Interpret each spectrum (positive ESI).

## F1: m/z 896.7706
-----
186.924; I=761
244.057; I=685
552.337; I=786
599.501; I=999 C39H67O4+
628.264; I=746
-----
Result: [M+NH4]+ of TG 54:6, C57H98O6 (rule-based lipid annotation).

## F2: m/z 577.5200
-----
57.070; I=113 C4H9+
69.070; I=72 C5H9+
71.086; I=82 C5H11+
81.070; I=120 C6H9+
83.085; I=225 C6H11+
85.101; I=73 C6H13+
95.086; I=306 C7H11+
109.101; I=71 C8H13+
111.116; I=62 C8H15+
224.809; I=59
281.311; I=57
531.532; I=56
577.520; I=999 C37H69O4+ (precursor)
-----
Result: Composition C37H69O4+; not identified further. Likely class: Glycerolipids. (p = 1.00).

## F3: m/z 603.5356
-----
55.055; I=65 C4H7+
69.070; I=165 C5H9+
70.877; I=52
81.070; I=195 C6H9+
83.086; I=230 C6H11+
93.070; I=44 C7H9+
95.086; I=323 C7H11+
97.101; I=88 C7H13+
109.101; I=188 C8H13+
111.117; I=48 C8H15+
121.101; I=86 C9H13+
135.117; I=62 C10H15+
191.814; I=49
247.242; I=46 C18H31+
251.799; I=50
265.252; I=270 C18H33O+
406.813; I=60
603.534; I=999 C39H71O4+ (precursor)
-----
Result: Likely formula C39H72O5 ([M+H-H2O]+, ion C39H71O4+). Likely class: Glycerolipids. (p = 0.97).

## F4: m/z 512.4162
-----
50.909; I=48
59.061; I=57
60.004; I=56
89.060; I=736 C4H9O2+
133.086; I=973 C6H13O3+
177.112; I=339 C8H17O4+
239.149; I=84 C10H23O6+
256.264; I=121 C16H34NO+
327.202; I=999 C14H31O8+
-----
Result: Likely formula C26H54O8 ([M+NH4]+, ion C26H58NO8+). Likely class: Organooxygen compounds. (p = 0.95).
Structure candidates for C26H54O8 [M+NH4]+, most likely first: Dodecylheptaglycol, CCCCCCCCCCCCOCCOCCOCCOCCOCCOCCOCCO 30% | CCCCCCCCCCC(C)OCCOCCOCCOCCOCCOCCOCCO (in silico) 5% | other 65%

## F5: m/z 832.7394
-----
66.917; I=151
70.065; I=151
73.909; I=149
81.070; I=184 C6H9+
109.102; I=193 C8H13+
190.226; I=171
310.271; I=216
343.234; I=180
533.454; I=301
535.471; I=308 C34H63O4+
561.486; I=999 C36H65O4+
611.924; I=215
634.919; I=196
-----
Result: Ion formula probably C52H98NO6+.

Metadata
Source: Homo sapiens
Instrument: Thermo Q Exactive Orbitrap
Run details: method: positive polarity, reversed-phase C18; material: LNCaP AI cells; extract: butanol-methanol (1:1); strain: LNCaP AI; chromatography: Reversed phase; Acquity CSH C18 (100 x 2.1mm, 1.7um)
Data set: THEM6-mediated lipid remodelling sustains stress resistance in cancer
